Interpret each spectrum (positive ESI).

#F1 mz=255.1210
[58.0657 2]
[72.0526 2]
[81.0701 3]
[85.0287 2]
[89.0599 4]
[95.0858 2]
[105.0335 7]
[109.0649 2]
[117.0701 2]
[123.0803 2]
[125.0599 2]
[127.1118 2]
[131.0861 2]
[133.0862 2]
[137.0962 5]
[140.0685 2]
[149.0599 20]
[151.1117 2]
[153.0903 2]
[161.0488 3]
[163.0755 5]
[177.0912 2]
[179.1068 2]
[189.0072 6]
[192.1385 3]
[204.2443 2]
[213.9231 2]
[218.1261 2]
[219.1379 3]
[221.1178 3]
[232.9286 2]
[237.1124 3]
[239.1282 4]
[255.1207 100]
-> C11H20NaO5+; most likely C11H20O5 as [M+Na]+. No structure assigned. This ion alone may not settle the call. Estimated probability 0.93. tR 2.6 min.
Peak formulas, by exact mass: 81.0701 C6H9+; 85.0287 C4H5O2+; 89.0599 C4H9O2+; 95.0858 C7H11+; 105.0335 C7H5O+; 109.0649 C7H9O+; 117.0701 C9H9+; 123.0803 C8H11O+; 125.0599 C7H9O2+; 127.1118 C8H15O+; 131.0861 C10H11+; 133.0862 C6H13O3+; 137.0962 C9H13O+; 149.0599 C9H9O2+; 151.1117 C10H15O+; 163.0755 C10H11O2+; 177.0912 C11H13O2+; 179.1068 C11H15O2+; 255.1207 C11H20NaO5+ precursor

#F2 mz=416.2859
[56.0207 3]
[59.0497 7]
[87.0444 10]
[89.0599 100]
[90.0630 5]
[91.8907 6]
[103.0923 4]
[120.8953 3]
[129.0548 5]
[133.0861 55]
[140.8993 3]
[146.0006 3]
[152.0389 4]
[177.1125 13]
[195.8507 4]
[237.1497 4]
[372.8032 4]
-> C18H42NO9+; most likely C18H38O9 as [M+NH4]+. No structure assigned. Estimated probability 0.93. tR 2.6 min.
Peak formulas, by exact mass: 59.0497 C3H7O+; 87.0444 C4H7O2+; 89.0599 C4H9O2+; 129.0548 C6H9O3+; 133.0861 C6H13O3+; 177.1125 C8H17O4+

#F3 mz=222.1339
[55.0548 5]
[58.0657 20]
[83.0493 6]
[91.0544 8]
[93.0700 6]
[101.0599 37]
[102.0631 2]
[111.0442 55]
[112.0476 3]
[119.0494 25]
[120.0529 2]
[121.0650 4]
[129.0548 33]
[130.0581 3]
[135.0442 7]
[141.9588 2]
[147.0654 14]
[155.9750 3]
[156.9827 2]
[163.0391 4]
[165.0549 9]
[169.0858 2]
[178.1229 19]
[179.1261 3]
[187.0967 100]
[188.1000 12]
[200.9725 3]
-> Ion formula C9H20NO5+; adduct and structure open. Estimated probability 0.99. tR 2.2 min.
Peak formulas, by exact mass: 55.0548 C4H7+; 83.0493 C5H7O+; 91.0544 C7H7+; 93.0700 C7H9+; 101.0599 C5H9O2+; 111.0442 C6H7O2+; 119.0494 C8H7O+; 121.0650 C8H9O+; 129.0548 C6H9O3+; 147.0654 C6H11O4+; 187.0967 C9H15O4+

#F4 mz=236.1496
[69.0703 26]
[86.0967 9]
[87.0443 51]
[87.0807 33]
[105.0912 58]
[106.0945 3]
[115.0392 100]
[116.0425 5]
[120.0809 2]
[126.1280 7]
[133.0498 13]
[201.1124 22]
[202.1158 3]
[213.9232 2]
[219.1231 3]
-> Ion formula C10H22NO5+; adduct and structure open. Estimated probability 1.00. tR 2.7 min.
Peak formulas, by exact mass: 69.0703 C5H9+; 87.0443 C4H7O2+; 87.0807 C5H11O+; 105.0912 C5H13O2+; 115.0392 C5H7O3+; 133.0498 C5H9O4+; 201.1124 C10H17O4+

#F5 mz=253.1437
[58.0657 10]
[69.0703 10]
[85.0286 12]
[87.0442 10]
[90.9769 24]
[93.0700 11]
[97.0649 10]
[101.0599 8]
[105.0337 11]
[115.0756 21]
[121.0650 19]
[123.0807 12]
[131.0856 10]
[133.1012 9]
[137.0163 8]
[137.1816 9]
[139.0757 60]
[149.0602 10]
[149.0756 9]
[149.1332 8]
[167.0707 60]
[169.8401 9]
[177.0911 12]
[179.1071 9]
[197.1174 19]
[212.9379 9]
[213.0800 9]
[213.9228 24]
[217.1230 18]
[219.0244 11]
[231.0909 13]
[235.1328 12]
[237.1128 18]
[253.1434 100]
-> C14H21O4+; most likely C14H20O4 as [M+H]+. No structure assigned. Estimated probability 0.92. tR 2.8 min.
Possible structures for C14H20O4 [M+H]+ (probability): 16% CC1(C)COC(=O)C2CC=CCC2(C)C(=O)OC1; 4% CC1(OC(=O)C=CC2C(C(=O)O)C2(C)C)CCC1; 4% CC=CC=CC(=O)CCC1(C)OC(=O)C(C)C1O (in silico); 76% something else
Peak formulas, by exact mass: 69.0703 C5H9+; 85.0286 C4H5O2+; 87.0442 C4H7O2+; 93.0700 C7H9+; 97.0649 C6H9O+; 101.0599 C5H9O2+; 105.0337 C7H5O+; 115.0756 C6H11O2+; 121.0650 C8H9O+; 123.0807 C8H11O+; 131.0856 C10H11+; 133.1012 C10H13+; 139.0757 C8H11O2+; 149.0602 C9H9O2+; 149.1332 C11H17+; 167.0707 C9H11O3+; 177.0911 C11H13O2+; 179.1071 C11H15O2+; 197.1174 C11H17O3+; 217.1230 C14H17O2+; 235.1328 C14H19O3+; 237.1128 C13H17O4+; 253.1434 C14H21O4+ precursor

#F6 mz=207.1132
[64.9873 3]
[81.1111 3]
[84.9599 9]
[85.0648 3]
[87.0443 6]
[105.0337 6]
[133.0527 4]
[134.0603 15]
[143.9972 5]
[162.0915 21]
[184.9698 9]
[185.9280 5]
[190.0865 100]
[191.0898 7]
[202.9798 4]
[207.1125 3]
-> Ion formula C11H15N2O2+; adduct and structure open. Estimated probability 1.00. tR 0.7 min.
Peak formulas, by exact mass: 87.0443 C4H7O2+; 105.0337 C7H5O+; 134.0603 C8H8NO+; 162.0915 C10H12NO+; 190.0865 C11H12NO2+; 207.1125 C11H15N2O2+ precursor

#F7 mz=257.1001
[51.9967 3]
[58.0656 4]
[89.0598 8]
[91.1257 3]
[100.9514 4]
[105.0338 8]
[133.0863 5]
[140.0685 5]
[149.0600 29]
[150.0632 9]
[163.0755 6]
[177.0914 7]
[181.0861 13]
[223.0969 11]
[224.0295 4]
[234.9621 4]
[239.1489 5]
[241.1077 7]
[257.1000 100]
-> C10H18NaO6+; most likely C10H18O6 as [M+Na]+. No structure assigned. This ion alone may not settle the call. Estimated probability 0.91. tR 2.0 min.
Peak formulas, by exact mass: 89.0598 C4H9O2+; 105.0338 C7H5O+; 133.0863 C6H13O3+; 149.0600 C9H9O2+; 163.0755 C10H11O2+; 181.0861 C10H13O3+; 257.1000 C10H18NaO6+ precursor

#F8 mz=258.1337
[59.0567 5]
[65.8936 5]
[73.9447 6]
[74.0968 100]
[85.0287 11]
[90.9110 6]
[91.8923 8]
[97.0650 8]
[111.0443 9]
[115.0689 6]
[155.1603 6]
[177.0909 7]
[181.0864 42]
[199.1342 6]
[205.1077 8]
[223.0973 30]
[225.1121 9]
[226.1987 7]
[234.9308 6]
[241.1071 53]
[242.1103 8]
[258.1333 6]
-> Ion formula C12H20NO5+; adduct and structure open. Estimated probability 1.00. tR 2.1 min.
Peak formulas, by exact mass: 85.0287 C4H5O2+; 97.0650 C6H9O+; 111.0443 C6H7O2+; 177.0909 C11H13O2+; 181.0864 C10H13O3+; 199.1342 C11H19O3+; 205.1077 C9H17O5+; 223.0973 C12H15O4+; 241.1071 C12H17O5+; 258.1333 C12H20NO5+ precursor

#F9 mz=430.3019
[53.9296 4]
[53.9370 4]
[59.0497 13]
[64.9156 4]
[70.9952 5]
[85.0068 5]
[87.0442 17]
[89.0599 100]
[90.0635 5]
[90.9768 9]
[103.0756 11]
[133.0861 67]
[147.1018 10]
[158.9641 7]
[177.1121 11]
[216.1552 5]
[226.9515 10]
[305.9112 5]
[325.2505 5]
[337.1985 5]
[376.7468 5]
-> C19H44NO9+; most likely C19H40O9 as [M+NH4]+. No structure assigned. Likely class: Organooxygen compounds. Estimated probability 0.95. tR 2.8 min.
Peak formulas, by exact mass: 59.0497 C3H7O+; 87.0442 C4H7O2+; 89.0599 C4H9O2+; 103.0756 C5H11O2+; 133.0861 C6H13O3+; 147.1018 C7H15O3+; 177.1121 C8H17O4+

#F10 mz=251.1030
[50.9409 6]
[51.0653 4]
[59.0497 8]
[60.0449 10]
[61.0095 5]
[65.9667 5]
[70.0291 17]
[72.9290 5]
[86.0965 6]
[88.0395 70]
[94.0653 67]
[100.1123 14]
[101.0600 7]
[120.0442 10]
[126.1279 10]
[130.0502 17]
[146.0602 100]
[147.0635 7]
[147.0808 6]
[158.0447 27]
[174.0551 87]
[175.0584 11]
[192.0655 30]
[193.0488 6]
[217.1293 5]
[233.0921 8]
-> C12H14N2O4, [M+H]+: OC(=O)C(CC(=O)c1ccccc1N)NC(C)=O or an isomer (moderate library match). tR 2.4 min.
Peak formulas, by exact mass: 60.0449 C2H6NO+; 70.0291 C3H4NO+; 88.0395 C3H6NO2+; 94.0653 C6H8N+; 120.0442 C7H6NO+; 130.0502 C5H8NO3+; 146.0602 C9H8NO+; 158.0447 C6H8NO4+; 174.0551 C10H8NO2+; 192.0655 C10H10NO3+; 233.0921 C12H13N2O3+

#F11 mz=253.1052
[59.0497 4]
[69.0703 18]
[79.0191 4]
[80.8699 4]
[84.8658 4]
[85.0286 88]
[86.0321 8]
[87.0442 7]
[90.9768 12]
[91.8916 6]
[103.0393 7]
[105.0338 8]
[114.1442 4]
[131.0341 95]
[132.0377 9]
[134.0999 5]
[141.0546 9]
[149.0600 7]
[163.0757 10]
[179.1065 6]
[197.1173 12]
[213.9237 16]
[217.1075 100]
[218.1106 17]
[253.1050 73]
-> C11H18NaO5+; most likely C11H18O5 as [M+Na]+. No structure assigned. This ion alone may not settle the call. Estimated probability 0.90. tR 2.0 min.
Peak formulas, by exact mass: 59.0497 C3H7O+; 69.0703 C5H9+; 85.0286 C4H5O2+; 87.0442 C4H7O2+; 103.0393 C4H7O3+; 105.0338 C7H5O+; 131.0341 C5H7O4+; 141.0546 C7H9O3+; 149.0600 C9H9O2+; 163.0757 C10H11O2+; 179.1065 C11H15O2+; 217.1075 C10H17O5+; 253.1050 C11H18NaO5+ precursor

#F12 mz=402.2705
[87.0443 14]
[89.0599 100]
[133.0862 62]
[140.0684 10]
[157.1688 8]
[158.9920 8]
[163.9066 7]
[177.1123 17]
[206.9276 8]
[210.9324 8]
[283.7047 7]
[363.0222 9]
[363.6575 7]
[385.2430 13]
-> C17H40NO9+; most likely C17H36O9 as [M+NH4]+. No structure assigned. Estimated probability 0.95. tR 2.4 min.
Possible structures for C17H36O9 [M+NH4]+ (probability): 23% COCCOCCOCCOCCOCCOCCOCCOCCO; 6% OCCOCCOCCOCCCOCCOCCOCCOCCO (in silico); 3% OCCOCCOCCCOCCOCCOCCOCCOCCO (in silico); 68% something else
Peak formulas, by exact mass: 87.0443 C4H7O2+; 89.0599 C4H9O2+; 133.0862 C6H13O3+; 177.1123 C8H17O4+; 385.2430 C17H37O9+

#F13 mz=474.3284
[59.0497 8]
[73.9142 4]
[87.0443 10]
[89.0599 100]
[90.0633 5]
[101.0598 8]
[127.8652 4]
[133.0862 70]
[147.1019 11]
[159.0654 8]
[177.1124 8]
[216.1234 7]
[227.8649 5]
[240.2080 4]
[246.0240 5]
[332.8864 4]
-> C21H48NO10+; most likely C21H44O10 as [M+NH4]+. No structure assigned. Estimated probability 0.97. tR 2.8 min.
Possible structures for C21H44O10 [M+NH4]+ (probability): 12% CCOCCOCCOCCOCCOCCOCCOCCOCCOCCOC; 88% something else
Peak formulas, by exact mass: 59.0497 C3H7O+; 87.0443 C4H7O2+; 89.0599 C4H9O2+; 101.0598 C5H9O2+; 133.0862 C6H13O3+; 147.1019 C7H15O3+; 159.0654 C7H11O4+; 177.1124 C8H17O4+; 216.1234 C10H18NO4+

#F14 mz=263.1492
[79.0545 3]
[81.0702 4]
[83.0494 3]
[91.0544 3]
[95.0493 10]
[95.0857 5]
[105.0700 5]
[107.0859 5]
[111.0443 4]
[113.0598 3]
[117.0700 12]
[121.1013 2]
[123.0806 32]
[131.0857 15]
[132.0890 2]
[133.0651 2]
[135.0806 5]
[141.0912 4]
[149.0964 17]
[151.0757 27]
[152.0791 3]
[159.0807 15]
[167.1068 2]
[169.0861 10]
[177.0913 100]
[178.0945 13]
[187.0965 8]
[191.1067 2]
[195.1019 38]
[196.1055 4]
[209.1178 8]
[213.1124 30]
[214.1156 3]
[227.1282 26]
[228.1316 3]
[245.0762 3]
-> C12H23O6+; most likely C12H22O6 as [M+H]+. No structure assigned. Estimated probability 0.98. tR 2.3 min.
Peak formulas, by exact mass: 95.0493 C6H7O+; 95.0857 C7H11+; 105.0700 C8H9+; 107.0859 C8H11+; 111.0443 C6H7O2+; 117.0700 C9H9+; 123.0806 C8H11O+; 131.0857 C10H11+; 135.0806 C9H11O+; 149.0964 C10H13O+; 151.0757 C9H11O2+; 159.0807 C11H11O+; 169.0861 C9H13O3+; 177.0913 C11H13O2+; 187.0965 C9H15O4+; 195.1019 C11H15O3+; 209.1178 C12H17O3+; 213.1124 C11H17O4+; 227.1282 C12H19O4+

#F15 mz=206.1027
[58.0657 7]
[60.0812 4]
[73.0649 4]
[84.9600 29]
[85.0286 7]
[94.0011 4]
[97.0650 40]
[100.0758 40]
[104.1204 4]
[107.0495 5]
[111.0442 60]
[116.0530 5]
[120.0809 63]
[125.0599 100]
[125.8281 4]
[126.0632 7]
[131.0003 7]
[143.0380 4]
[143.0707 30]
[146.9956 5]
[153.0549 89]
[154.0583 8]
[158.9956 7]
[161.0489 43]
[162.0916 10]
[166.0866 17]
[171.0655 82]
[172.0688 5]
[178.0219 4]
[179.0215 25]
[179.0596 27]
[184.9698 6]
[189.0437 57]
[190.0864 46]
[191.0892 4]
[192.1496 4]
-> Ion formula C8H16NO5+; adduct and structure open. Estimated probability 1.00. tR 0.5 min.
Peak formulas, by exact mass: 73.0649 C4H9O+; 85.0286 C4H5O2+; 97.0650 C6H9O+; 107.0495 C7H7O+; 111.0442 C6H7O2+; 125.0599 C7H9O2+; 143.0707 C7H11O3+; 153.0549 C8H9O3+; 171.0655 C8H11O4+

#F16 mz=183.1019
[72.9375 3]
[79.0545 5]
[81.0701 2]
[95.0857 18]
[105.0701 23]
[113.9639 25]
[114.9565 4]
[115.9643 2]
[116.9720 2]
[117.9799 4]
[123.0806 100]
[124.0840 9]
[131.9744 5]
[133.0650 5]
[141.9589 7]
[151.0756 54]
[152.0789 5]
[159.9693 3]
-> Ion formula C10H15O3+; adduct and structure open. May be an in-source fragment. Estimated probability 1.00. tR 2.5 min.
Peak formulas, by exact mass: 79.0545 C6H7+; 95.0857 C7H11+; 105.0701 C8H9+; 123.0806 C8H11O+; 133.0650 C9H9O+; 151.0756 C9H11O2+

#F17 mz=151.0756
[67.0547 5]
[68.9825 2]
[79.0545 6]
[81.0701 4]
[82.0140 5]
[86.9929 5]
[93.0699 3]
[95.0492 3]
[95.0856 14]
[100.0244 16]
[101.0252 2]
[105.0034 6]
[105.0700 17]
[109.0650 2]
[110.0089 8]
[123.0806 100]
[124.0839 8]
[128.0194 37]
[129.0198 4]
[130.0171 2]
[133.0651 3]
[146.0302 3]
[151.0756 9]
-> Ion formula C9H11O2+; adduct and structure open. Estimated probability 0.96. tR 2.3 min.
Peak formulas, by exact mass: 67.0547 C5H7+; 79.0545 C6H7+; 95.0856 C7H11+; 105.0700 C8H9+; 123.0806 C8H11O+; 151.0756 C9H11O2+ precursor

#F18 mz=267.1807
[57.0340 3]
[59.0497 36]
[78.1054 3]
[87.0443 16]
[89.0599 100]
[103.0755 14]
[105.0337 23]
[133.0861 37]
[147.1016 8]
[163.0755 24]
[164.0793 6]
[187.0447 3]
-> C12H27O6+; most likely C12H26O6 as [M+H]+. No structure assigned. Estimated probability 0.99. tR 2.2 min.
Possible structures for C12H26O6 [M+H]+ (probability): 9% 2,5,8,11,14,17-Hexaoxaoctadecane, COCCOCCOCCOCCOCCOC; 3% OCCCOCCCOCCOCCOCCO (in silico); 88% something else
Peak formulas, by exact mass: 59.0497 C3H7O+; 87.0443 C4H7O2+; 89.0599 C4H9O2+; 103.0755 C5H11O2+; 105.0337 C7H5O+; 133.0861 C6H13O3+; 147.1016 C7H15O3+

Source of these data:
Organism: Mus musculus
Mass spectrometer: Q Exactive
Study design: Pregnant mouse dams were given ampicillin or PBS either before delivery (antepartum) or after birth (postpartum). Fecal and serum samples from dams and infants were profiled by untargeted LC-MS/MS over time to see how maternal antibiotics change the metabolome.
Material: serum
Method: C18 positive mode DDA Q Exactive
Project: Maternal Infant Mouse Antibiotics
